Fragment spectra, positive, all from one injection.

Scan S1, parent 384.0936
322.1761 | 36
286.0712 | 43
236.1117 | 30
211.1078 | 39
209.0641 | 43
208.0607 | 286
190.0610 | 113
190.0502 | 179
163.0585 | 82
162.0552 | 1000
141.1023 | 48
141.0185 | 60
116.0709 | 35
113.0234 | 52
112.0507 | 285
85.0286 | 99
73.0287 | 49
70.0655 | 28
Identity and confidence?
Likely formula C16H17NO10 ([M+H]+, ion C16H18NO10+). Class: Organooxygen compounds. (p = 0.97). tR 86 s.
Peaks: m/z 286.0712 C15H12NO5+ (loss of CH6O5); m/z 208.0607 C10H10NO4+ (loss of C6H8O6); m/z 190.0502 C10H8NO3+ (loss of C6H10O7); m/z 162.0552 C9H8NO2+; m/z 141.0185 C6H5O4+; m/z 113.0234 C5H5O3+; m/z 85.0286 C4H5O2+; m/z 73.0287 C3H5O2+

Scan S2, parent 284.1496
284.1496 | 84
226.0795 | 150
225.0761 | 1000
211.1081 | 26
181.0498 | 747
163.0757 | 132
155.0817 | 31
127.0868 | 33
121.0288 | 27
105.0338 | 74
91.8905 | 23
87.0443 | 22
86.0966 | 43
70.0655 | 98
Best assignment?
Likely formula C14H22NO5 ([M]+, ion C14H22NO5+). (p = 0.96). tR 77 s.
Ranked candidates for C14H22NO5 [M]+: 15% COc1cc(C(=O)OCC[N+](C)(C)C)cc(OC)c1O (in silico); 85% none of these
Peaks: m/z 284.1496 C14H22NO5+ precursor; m/z 225.0761 C11H13O5+ (loss of C3H9N); m/z 181.0498 C9H9O4+ (loss of C5H13NO); m/z 163.0757 C10H11O2+ (loss of C4H11NO3); m/z 105.0338 C7H5O+ (loss of C7H17NO4); m/z 86.0966 C5H12N+ (loss of C9H10O5); m/z 70.0655 C4H8N+

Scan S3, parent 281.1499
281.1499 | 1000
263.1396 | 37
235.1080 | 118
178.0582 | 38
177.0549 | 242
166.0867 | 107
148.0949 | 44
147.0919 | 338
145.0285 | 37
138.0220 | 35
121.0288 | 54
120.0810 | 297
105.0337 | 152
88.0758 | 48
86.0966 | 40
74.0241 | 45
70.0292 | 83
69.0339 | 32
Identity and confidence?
Likely formula C14H20N2O4 ([M+H]+, ion C14H21N2O4+). (p = 0.76). tR 85 s.
Peaks: m/z 281.1499 C14H21N2O4+ precursor; m/z 263.1396 C14H19N2O3+ (loss of H2O); m/z 235.1080 C12H15N2O3+ (loss of C2H6O); m/z 177.0549 C10H9O3+ (loss of C4H12N2O); m/z 166.0867 C9H12NO2+ (loss of C5H9NO2); m/z 147.0919 C9H11N2+ (loss of C5H10O4); m/z 145.0285 C9H5O2+ (loss of C5H16N2O2); m/z 121.0288 C7H5O2+ (loss of C7H16N2O2); m/z 120.0810 C8H10N+ (loss of C6H11NO4); m/z 105.0337 C7H5O+ (loss of C7H16N2O3); m/z 88.0758 C4H10NO+ (loss of C10H11NO3); m/z 86.0966 C5H12N+ (loss of C9H9NO4); m/z 74.0241 C2H4NO2+; m/z 70.0292 C3H4NO+; m/z 69.0339 C4H5O+

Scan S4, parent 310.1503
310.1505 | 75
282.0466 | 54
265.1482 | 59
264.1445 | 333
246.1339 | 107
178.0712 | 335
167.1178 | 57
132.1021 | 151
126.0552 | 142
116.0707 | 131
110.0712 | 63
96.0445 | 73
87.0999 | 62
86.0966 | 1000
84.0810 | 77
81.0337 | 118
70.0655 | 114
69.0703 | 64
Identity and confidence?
Likely formula C12H23NO8 ([M+H]+, ion C12H24NO8+). Class: Carboxylic acids and derivatives. (p = 0.95). tR 84 s.
Ranked candidates for C12H23NO8 [M+H]+: 16% CCC(C)C(NC(=O)C(O)C(O)C(O)C(O)CO)C(=O)O (in silico); 12% CC(C)CC(NC(=O)C(O)C(O)C(O)C(O)CO)C(=O)O; 72% none of these
Peaks: m/z 310.1505 C12H24NO8+ precursor; m/z 264.1445 C11H22NO6+ (loss of CH2O2); m/z 246.1339 C11H20NO5+ (loss of CH2O2 + H2O); m/z 178.0712 C6H12NO5+ (loss of C6H12O3); m/z 132.1021 C6H14NO2+ (loss of C6H10O6); m/z 126.0552 C6H8NO2+ (loss of C6H16O6); m/z 116.0707 C5H10NO2+ (loss of C7H14O6); m/z 96.0445 C5H6NO+; m/z 86.0966 C5H12N+; m/z 84.0810 C5H10N+; m/z 81.0337 C5H5O+; m/z 70.0655 C4H8N+; m/z 69.0703 C5H9+

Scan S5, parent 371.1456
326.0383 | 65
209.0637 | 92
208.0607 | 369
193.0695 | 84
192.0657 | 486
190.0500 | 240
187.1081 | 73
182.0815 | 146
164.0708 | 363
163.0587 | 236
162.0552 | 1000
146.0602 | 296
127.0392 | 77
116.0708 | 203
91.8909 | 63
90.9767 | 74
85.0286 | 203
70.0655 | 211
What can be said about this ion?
Likely formula C16H19NO8 ([M+NH4]+, ion C16H23N2O8+). (p = 0.97). tR 84 s.
Peaks: m/z 208.0607 C10H10NO4+ (loss of C6H13NO4); m/z 192.0657 C10H10NO3+ (loss of C6H13NO5); m/z 190.0500 C10H8NO3+ (loss of C6H15NO5); m/z 187.1081 C8H15N2O3+ (loss of C8H8O5); m/z 182.0815 C9H12NO3+ (loss of C7H11NO5); m/z 164.0708 C9H10NO2+; m/z 162.0552 C9H8NO2+; m/z 146.0602 C9H8NO+; m/z 127.0392 C6H7O3+; m/z 116.0708 C5H10NO2+; m/z 85.0286 C4H5O2+; m/z 70.0655 C4H8N+

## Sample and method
Sample origin: Mus musculus
Instrument: Q Exactive
Preparation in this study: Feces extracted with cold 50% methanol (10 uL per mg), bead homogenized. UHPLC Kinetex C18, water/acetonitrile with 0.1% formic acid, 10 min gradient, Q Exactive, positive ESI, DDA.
Material: feces
Method: C18 positive mode DDA Q Exactive
Study: Maternal Infant Mouse Antibiotics
Repository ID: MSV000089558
